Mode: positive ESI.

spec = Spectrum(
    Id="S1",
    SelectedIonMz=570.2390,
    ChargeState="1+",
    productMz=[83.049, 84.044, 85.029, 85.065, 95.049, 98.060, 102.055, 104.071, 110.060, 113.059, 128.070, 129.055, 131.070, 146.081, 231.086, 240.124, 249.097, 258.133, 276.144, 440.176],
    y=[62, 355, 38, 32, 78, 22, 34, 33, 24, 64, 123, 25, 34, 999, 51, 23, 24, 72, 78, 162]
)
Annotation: Tentative composition C23H40NO15+. Estimated probability 0.82. Elutes at 2.5 min.
Assigned peaks: 83.049 = C5H7O+; 84.044 = C4H6NO+; 95.049 = C6H7O+; 113.059 = C6H9O2+; 128.070 = C6H10NO2+; 146.081 = C6H12NO3+; 231.086 = C10H15O6+; 258.133 = C12H20NO5+; 276.144 = C12H22NO6+; 440.176 = C17H30NO12+

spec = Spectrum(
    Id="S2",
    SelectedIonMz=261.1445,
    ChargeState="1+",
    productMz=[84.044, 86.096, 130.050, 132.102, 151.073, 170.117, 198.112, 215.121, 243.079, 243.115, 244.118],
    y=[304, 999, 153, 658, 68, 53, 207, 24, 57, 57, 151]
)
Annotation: Neutral formula C11H20N2O5 ([M+H]+); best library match gamma-Glutamylleucine, SMILES CC(C)CC(NC(=O)CCC(N)C(=O)O)C(=O)O. Isomers are not excluded. (Carboxylic acids and derivatives). Elutes at 2.5 min.
Assigned peaks: 84.044 = C4H6NO+; 86.096 = C5H12N+; 130.050 = C5H8NO3+; 132.102 = C6H14NO2+; 170.117 = C9H16NO2+; 198.112 = C10H16NO3+; 244.118 = C11H18NO5+

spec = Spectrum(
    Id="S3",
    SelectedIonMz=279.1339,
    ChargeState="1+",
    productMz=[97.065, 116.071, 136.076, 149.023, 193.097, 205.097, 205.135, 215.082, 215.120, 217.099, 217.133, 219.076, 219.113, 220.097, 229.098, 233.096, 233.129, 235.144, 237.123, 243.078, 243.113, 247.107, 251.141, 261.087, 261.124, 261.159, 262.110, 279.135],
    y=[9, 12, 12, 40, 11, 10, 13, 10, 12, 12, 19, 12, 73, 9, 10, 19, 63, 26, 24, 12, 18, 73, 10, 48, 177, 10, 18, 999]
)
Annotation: C14H19N2O4+; most likely C14H18N2O4 as [M+H]+. No structure assigned. Estimated probability 0.74. Elutes at 2.6 min.
Assigned peaks: 97.065 = C6H9O+; 116.071 = C5H10NO2+; 136.076 = C8H10NO+; 149.023 = C8H5O3+; 193.097 = C10H13N2O2+; 205.097 = C11H13N2O2+; 215.082 = C12H11N2O2+; 217.133 = C13H17N2O+; 219.076 = C11H11N2O3+; 219.113 = C12H15N2O2+; 220.097 = C12H14NO3+; 229.098 = C13H13N2O2+; 233.129 = C13H17N2O2+; 235.144 = C13H19N2O2+; 237.123 = C12H17N2O3+; 243.113 = C14H15N2O2+; 247.107 = C13H15N2O3+; 261.124 = C14H17N2O3+; 279.135 = C14H19N2O4+ (precursor)

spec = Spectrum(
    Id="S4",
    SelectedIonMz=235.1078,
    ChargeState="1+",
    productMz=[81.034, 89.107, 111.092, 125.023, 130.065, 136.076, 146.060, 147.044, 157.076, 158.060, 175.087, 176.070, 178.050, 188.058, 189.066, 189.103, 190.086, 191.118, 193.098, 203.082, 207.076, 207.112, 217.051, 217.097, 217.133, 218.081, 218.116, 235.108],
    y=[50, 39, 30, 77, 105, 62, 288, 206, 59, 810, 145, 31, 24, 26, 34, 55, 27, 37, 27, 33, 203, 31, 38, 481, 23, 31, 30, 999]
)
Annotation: C12H15N2O3+; most likely C12H14N2O3 as [M+H]+. No structure assigned. Estimated probability 0.78. Elutes at 2.6 min.
Assigned peaks: 81.034 = C5H5O+; 125.023 = C6H5O3+; 130.065 = C9H8N+; 136.076 = C8H10NO+; 146.060 = C9H8NO+; 147.044 = C9H7O2+; 157.076 = C10H9N2+; 158.060 = C10H8NO+; 175.087 = C10H11N2O+; 189.066 = C10H9N2O2+; 189.103 = C11H13N2O+; 191.118 = C11H15N2O+; 203.082 = C11H11N2O2+; 207.076 = C10H11N2O3+; 217.097 = C12H13N2O2+; 235.108 = C12H15N2O3+ (precursor)

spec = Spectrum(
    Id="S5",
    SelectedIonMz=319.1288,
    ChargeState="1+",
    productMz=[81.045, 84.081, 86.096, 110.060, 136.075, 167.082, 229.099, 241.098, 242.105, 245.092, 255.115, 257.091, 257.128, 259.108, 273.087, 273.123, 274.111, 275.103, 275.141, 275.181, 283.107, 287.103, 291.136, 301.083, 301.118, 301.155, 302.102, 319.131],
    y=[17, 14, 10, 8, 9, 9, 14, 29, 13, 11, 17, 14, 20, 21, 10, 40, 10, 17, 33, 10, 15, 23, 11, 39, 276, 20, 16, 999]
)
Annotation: The ion is C16H19N2O5+. Estimated probability 0.93. Elutes at 2.6 min.
Assigned peaks: 81.045 = C4H5N2+; 84.081 = C5H10N+; 241.098 = C14H13N2O2+; 245.092 = C13H13N2O3+; 257.091 = C14H13N2O3+; 257.128 = C15H17N2O2+; 259.108 = C14H15N2O3+; 273.123 = C15H17N2O3+; 275.103 = C14H15N2O4+; 283.107 = C16H15N2O3+; 287.103 = C15H15N2O4+; 301.118 = C16H17N2O4+; 302.102 = C16H16NO5+; 319.131 = C16H19N2O5+ (precursor)

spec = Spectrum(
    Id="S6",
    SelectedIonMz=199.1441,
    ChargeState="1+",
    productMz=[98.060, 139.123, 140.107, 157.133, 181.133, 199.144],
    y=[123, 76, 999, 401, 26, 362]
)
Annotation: The ion is C10H19N2O2+. Estimated probability 1.00. Elutes at 2.7 min.
Assigned peaks: 98.060 = C5H8NO+; 139.123 = C8H15N2+; 140.107 = C8H14NO+; 157.133 = C8H17N2O+; 199.144 = C10H19N2O2+ (precursor)

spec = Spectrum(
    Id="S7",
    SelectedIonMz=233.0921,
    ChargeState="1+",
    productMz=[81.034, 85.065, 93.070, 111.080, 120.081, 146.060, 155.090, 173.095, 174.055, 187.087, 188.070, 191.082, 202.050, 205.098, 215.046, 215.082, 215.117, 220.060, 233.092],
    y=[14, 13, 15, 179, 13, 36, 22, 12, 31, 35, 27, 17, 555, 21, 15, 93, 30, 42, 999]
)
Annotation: The ion is C12H13N2O3+. Estimated probability 0.99. Elutes at 2.8 min.
Assigned peaks: 146.060 = C9H8NO+; 174.055 = C10H8NO2+; 187.087 = C11H11N2O+; 188.070 = C11H10NO2+; 202.050 = C11H8NO3+; 215.082 = C12H11N2O2+; 233.092 = C12H13N2O3+ (precursor)

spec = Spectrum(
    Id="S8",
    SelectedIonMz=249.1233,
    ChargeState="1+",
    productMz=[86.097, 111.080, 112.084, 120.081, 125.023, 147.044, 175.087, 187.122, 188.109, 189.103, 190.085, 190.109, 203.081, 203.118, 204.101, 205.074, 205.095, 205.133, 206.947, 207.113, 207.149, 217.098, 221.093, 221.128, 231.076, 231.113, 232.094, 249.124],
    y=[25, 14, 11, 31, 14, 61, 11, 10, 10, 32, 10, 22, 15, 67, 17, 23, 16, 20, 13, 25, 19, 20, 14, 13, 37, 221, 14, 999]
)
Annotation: The ion is C13H17N2O3+. Estimated probability 1.00. Elutes at 2.8 min.
Assigned peaks: 86.097 = C5H12N+; 111.080 = C7H11O+; 120.081 = C8H10N+; 125.023 = C6H5O3+; 147.044 = C9H7O2+; 175.087 = C10H11N2O+; 187.122 = C12H15N2+; 189.103 = C11H13N2O+; 190.085 = C11H12NO2+; 203.081 = C11H11N2O2+; 203.118 = C12H15N2O+; 205.074 = C11H11NO3+•; 205.133 = C12H17N2O+; 207.113 = C11H15N2O2+; 217.098 = C12H13N2O2+; 221.128 = C12H17N2O2+; 231.113 = C13H15N2O2+; 249.124 = C13H17N2O3+ (precursor)

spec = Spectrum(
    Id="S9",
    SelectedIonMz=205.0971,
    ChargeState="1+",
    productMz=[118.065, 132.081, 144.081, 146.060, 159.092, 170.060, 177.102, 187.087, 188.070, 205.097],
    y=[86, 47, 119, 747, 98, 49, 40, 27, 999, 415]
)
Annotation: [M+H]+, C11H12N2O2, c1(CC(N)C(=O)O)c[nH]c2ccccc12, Tryptophan [level 2] Could also be O=C(O)CNCc1c[nH]c2ccccc12. Belongs to Organoheterocyclic compounds > Indoles and derivatives. Elutes at 2.8 min.
Assigned peaks: 118.065 = C8H8N+; 132.081 = C9H10N+; 144.081 = C10H10N+; 146.060 = C9H8NO+; 159.092 = C10H11N2+; 170.060 = C11H8NO+; 188.070 = C11H10NO2+; 205.097 = C11H13N2O2+ (precursor)

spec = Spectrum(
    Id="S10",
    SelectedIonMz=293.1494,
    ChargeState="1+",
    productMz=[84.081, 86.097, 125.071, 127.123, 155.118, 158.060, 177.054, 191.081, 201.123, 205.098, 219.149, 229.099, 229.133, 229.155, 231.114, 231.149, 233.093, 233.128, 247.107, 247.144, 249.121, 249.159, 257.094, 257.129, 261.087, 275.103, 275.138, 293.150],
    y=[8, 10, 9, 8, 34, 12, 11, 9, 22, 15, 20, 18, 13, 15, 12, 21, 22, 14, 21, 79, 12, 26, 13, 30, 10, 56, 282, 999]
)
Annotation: The ion is C15H21N2O4+. Estimated probability 0.99. Elutes at 2.8 min.
Assigned peaks: 155.118 = C8H15N2O+; 158.060 = C10H8NO+; 201.123 = C9H17N2O3+; 205.098 = C11H13N2O2+; 219.149 = C13H19N2O+; 229.133 = C14H17N2O+; 231.114 = C13H15N2O2+; 231.149 = C14H19N2O+; 233.093 = C12H13N2O3+; 233.128 = C13H17N2O2+; 247.107 = C13H15N2O3+; 247.144 = C14H19N2O2+; 249.159 = C14H21N2O2+; 257.129 = C15H17N2O2+; 275.138 = C15H19N2O3+; 293.150 = C15H21N2O4+ (precursor)

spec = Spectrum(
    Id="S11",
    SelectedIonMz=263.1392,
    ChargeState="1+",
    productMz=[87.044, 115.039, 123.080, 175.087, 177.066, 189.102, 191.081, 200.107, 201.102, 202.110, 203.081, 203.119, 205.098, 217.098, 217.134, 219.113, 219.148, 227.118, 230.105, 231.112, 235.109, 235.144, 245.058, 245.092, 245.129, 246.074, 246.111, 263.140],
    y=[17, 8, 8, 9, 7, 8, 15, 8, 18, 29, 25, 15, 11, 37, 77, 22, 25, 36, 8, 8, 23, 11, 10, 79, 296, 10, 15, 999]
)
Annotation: The ion is C14H19N2O3+. Estimated probability 0.99. Elutes at 2.8 min.
Assigned peaks: 87.044 = C4H7O2+; 191.081 = C10H11N2O2+; 201.102 = C12H13N2O+; 203.081 = C11H11N2O2+; 217.134 = C13H17N2O+; 219.113 = C12H15N2O2+; 227.118 = C14H15N2O+; 235.109 = C12H15N2O3+; 245.129 = C14H17N2O2+; 263.140 = C14H19N2O3+ (precursor)

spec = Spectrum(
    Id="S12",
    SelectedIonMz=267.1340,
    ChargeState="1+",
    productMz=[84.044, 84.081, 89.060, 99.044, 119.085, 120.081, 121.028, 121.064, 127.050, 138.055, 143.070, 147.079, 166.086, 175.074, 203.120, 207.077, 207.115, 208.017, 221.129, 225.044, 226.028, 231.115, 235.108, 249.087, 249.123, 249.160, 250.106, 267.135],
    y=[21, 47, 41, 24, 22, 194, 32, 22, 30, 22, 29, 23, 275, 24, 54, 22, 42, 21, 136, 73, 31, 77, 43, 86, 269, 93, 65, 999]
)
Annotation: C13H19N2O4+; most likely C13H18N2O4 as [M+H]+. No structure assigned. Class: Carboxylic acids and derivatives. Estimated probability 0.93. Elutes at 2.9 min.
Assigned peaks: 84.044 = C4H6NO+; 84.081 = C5H10N+; 89.060 = C4H9O2+; 99.044 = C5H7O2+; 119.085 = C9H11+; 120.081 = C8H10N+; 121.028 = C7H5O2+; 121.064 = C8H9O+; 127.050 = C5H7N2O2+; 138.055 = C7H8NO2+; 143.070 = C7H11O3+; 147.079 = C10H11O+; 166.086 = C9H12NO2+; 175.074 = C11H11O2+; 207.077 = C10H11N2O3+; 221.129 = C12H17N2O2+; 235.108 = C12H15N2O3+; 249.123 = C13H17N2O3+; 250.106 = C13H16NO4+; 267.135 = C13H19N2O4+ (precursor)

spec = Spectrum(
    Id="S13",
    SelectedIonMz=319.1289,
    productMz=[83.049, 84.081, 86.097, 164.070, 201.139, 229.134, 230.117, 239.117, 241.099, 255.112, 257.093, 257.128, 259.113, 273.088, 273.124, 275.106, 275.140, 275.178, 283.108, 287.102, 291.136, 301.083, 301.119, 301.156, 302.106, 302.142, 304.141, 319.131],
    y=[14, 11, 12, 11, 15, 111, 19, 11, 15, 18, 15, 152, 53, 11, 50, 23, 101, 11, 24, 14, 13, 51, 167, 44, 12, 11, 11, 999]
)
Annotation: Unassigned. Elutes at 2.9 min.

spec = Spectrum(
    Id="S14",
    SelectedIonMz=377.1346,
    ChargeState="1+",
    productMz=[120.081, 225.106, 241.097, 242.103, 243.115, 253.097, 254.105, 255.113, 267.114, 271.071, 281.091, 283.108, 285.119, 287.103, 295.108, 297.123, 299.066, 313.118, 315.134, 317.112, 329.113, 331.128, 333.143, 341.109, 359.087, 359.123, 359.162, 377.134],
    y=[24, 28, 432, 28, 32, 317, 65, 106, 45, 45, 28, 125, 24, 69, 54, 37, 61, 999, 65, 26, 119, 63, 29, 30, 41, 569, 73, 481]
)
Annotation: C18H21N2O7+; most likely C18H20N2O7 as [M+H]+. No structure assigned. Estimated probability 0.97. Elutes at 2.9 min.
Assigned peaks: 241.097 = C14H13N2O2+; 253.097 = C15H13N2O2+; 255.113 = C15H15N2O2+; 267.114 = C16H15N2O2+; 271.071 = C14H11N2O4+; 283.108 = C16H15N2O3+; 287.103 = C15H15N2O4+; 295.108 = C17H15N2O3+; 299.066 = C15H11N2O5+; 313.118 = C17H17N2O4+; 315.134 = C17H19N2O4+; 329.113 = C17H17N2O5+; 331.128 = C17H19N2O5+; 359.123 = C18H19N2O6+; 377.134 = C18H21N2O7+ (precursor)

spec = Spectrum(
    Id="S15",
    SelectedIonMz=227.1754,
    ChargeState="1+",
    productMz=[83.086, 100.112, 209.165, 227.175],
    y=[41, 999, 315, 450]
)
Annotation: The ion is C12H23N2O2+. Estimated probability 1.00. Elutes at 2.9 min.
Assigned peaks: 83.086 = C6H11+; 100.112 = C6H14N+; 209.165 = C12H21N2O+; 227.175 = C12H23N2O2+ (precursor)

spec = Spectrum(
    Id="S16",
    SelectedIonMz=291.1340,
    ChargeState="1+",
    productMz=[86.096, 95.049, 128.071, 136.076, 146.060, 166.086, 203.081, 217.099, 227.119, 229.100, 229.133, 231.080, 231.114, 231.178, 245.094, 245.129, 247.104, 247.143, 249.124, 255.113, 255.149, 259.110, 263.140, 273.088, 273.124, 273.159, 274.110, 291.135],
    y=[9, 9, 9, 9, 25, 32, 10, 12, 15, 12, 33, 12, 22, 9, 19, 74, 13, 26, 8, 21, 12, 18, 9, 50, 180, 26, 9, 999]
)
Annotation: The ion is C15H19N2O4+. Estimated probability 0.98. Elutes at 2.9 min.
Assigned peaks: 86.096 = C5H12N+; 95.049 = C6H7O+; 128.071 = C6H10NO2+; 136.076 = C8H10NO+; 146.060 = C9H8NO+; 166.086 = C9H12NO2+; 203.081 = C11H11N2O2+; 227.119 = C14H15N2O+; 229.133 = C14H17N2O+; 245.129 = C14H17N2O2+; 249.124 = C13H17N2O3+; 255.113 = C15H15N2O2+; 273.124 = C15H17N2O3+; 291.135 = C15H19N2O4+ (precursor)

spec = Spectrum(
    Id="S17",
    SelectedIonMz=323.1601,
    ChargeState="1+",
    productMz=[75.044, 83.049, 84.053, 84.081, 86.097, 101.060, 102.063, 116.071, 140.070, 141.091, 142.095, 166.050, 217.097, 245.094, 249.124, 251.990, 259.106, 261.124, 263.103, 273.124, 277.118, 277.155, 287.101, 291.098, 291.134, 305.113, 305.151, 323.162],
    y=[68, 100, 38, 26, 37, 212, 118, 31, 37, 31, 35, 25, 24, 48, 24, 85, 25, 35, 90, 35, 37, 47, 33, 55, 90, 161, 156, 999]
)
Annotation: The ion is C16H23N2O5+. Estimated probability 0.91. Elutes at 2.9 min.
Assigned peaks: 75.044 = C3H7O2+; 83.049 = C5H7O+; 84.081 = C5H10N+; 86.097 = C5H12N+; 101.060 = C5H9O2+; 116.071 = C5H10NO2+; 140.070 = C7H10NO2+; 141.091 = C8H13O2+; 166.050 = C8H8NO3+; 217.097 = C12H13N2O2+; 249.124 = C13H17N2O3+; 261.124 = C14H17N2O3+; 263.103 = C13H15N2O4+; 273.124 = C15H17N2O3+; 277.118 = C14H17N2O4+; 277.155 = C15H21N2O3+; 291.134 = C15H19N2O4+; 323.162 = C16H23N2O5+ (precursor)

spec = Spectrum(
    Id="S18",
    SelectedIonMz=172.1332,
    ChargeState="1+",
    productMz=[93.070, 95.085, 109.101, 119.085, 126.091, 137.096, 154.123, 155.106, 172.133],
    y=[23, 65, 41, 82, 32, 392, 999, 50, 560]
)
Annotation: C9H17NO2, seen as [M+H]+. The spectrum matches gabapentin, NCC1(CC(=O)O)CCCCC1 (MSI level 2). Class: Carboxylic acids and derivatives. Elutes at 2.9 min.
Assigned peaks: 93.070 = C7H9+; 95.085 = C7H11+; 109.101 = C8H13+; 119.085 = C9H11+; 137.096 = C9H13O+; 154.123 = C9H16NO+; 155.106 = C9H15O2+; 172.133 = C9H18NO2+ (precursor)

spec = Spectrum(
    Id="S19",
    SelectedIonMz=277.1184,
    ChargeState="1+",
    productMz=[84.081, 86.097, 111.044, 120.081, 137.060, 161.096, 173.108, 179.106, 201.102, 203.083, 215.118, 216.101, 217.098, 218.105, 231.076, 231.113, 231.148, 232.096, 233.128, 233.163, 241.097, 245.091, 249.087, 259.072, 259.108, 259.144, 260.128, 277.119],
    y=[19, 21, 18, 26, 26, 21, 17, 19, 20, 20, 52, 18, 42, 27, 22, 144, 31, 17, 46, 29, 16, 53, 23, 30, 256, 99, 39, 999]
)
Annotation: The ion is C14H17N2O4+. Estimated probability 0.98. Elutes at 2.9 min.
Assigned peaks: 84.081 = C5H10N+; 86.097 = C5H12N+; 111.044 = C6H7O2+; 120.081 = C8H10N+; 137.060 = C8H9O2+; 161.096 = C11H13O+; 173.108 = C11H13N2+; 179.106 = C11H15O2+; 201.102 = C12H13N2O+; 215.118 = C13H15N2O+; 216.101 = C13H14NO2+; 218.105 = C12H14N2O2+•; 231.076 = C12H11N2O3+; 231.113 = C13H15N2O2+; 233.128 = C13H17N2O2+; 241.097 = C14H13N2O2+; 245.091 = C13H13N2O3+; 249.087 = C12H13N2O4+; 259.108 = C14H15N2O3+; 277.119 = C14H17N2O4+ (precursor)

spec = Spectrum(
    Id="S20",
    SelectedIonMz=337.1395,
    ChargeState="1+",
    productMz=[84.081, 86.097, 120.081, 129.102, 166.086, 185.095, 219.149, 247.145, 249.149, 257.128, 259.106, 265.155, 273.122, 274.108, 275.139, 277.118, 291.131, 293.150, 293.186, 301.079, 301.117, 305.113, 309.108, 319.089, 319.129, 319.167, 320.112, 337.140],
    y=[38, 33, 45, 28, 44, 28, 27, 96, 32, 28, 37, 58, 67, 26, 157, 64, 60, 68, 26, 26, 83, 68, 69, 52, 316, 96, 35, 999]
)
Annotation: The ion is C16H21N2O6+. Estimated probability 0.97. Elutes at 2.9 min.
Assigned peaks: 84.081 = C5H10N+; 86.097 = C5H12N+; 120.081 = C8H10N+; 129.102 = C6H13N2O+; 166.086 = C9H12NO2+; 185.095 = C13H13O+; 219.149 = C13H19N2O+; 247.145 = C14H19N2O2+; 257.128 = C15H17N2O2+; 265.155 = C14H21N2O3+; 274.108 = C15H16NO4+; 275.139 = C15H19N2O3+; 277.118 = C14H17N2O4+; 293.150 = C15H21N2O4+; 305.113 = C15H17N2O5+; 309.108 = C14H17N2O6+; 319.129 = C16H19N2O5+; 320.112 = C16H18NO6+; 337.140 = C16H21N2O6+ (precursor)

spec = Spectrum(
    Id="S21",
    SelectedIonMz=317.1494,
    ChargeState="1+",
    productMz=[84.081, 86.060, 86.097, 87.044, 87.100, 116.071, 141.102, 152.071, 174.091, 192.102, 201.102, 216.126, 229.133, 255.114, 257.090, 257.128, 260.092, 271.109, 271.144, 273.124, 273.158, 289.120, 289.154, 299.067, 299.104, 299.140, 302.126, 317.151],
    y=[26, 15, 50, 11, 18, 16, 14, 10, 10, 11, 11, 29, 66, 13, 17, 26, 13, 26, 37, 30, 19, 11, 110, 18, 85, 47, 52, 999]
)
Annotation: The ion is C17H21N2O4+. Estimated probability 0.98. Elutes at 3.0 min.
Assigned peaks: 84.081 = C5H10N+; 86.060 = C4H8NO+; 86.097 = C5H12N+; 87.044 = C4H7O2+; 116.071 = C5H10NO2+; 141.102 = C7H13N2O+; 152.071 = C8H10NO2+; 174.091 = C11H12NO+; 192.102 = C11H14NO2+; 201.102 = C12H13N2O+; 216.126 = C13H16N2O+•; 229.133 = C14H17N2O+; 257.128 = C15H17N2O2+; 260.092 = C14H14NO4+; 271.109 = C15H15N2O3+; 271.144 = C16H19N2O2+; 273.124 = C15H17N2O3+; 289.154 = C16H21N2O3+; 299.140 = C17H19N2O3+; 302.126 = C16H18N2O4+•; 317.151 = C17H21N2O4+ (precursor)

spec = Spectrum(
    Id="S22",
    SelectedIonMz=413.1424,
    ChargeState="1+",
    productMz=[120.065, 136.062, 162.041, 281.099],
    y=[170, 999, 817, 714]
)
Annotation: Level 2: N6-Threonylcarbamoyladenosine | C15H20N6O8 | [M+H]+ | CC(O)C(NC(=O)Nc1ncnc2c1ncn2C1OC(CO)C(O)C1O)C(=O)O. Belongs to Purine nucleosides. Elutes at 3.0 min.
Assigned peaks: 120.065 = C4H10NO3+ from *NC(C(=O)O)C(C)O; 136.062 = C5H6N5+ protonated adenine; 162.041 = C6H4N5O+; 281.099 = C10H13N6O4+ from *n1cnc2c(NC(=O)NC(C(=O)O)C(C)O)ncnc21

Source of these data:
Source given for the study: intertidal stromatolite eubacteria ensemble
Acquired on: Q Exactive
Sample metadata: material: pool water (dissolved organic matter); setting: stromatolite barrage pool; method: C18 reverse phase, positive ESI, Q Exactive; site: S10; extract: methanol (100%)
Study: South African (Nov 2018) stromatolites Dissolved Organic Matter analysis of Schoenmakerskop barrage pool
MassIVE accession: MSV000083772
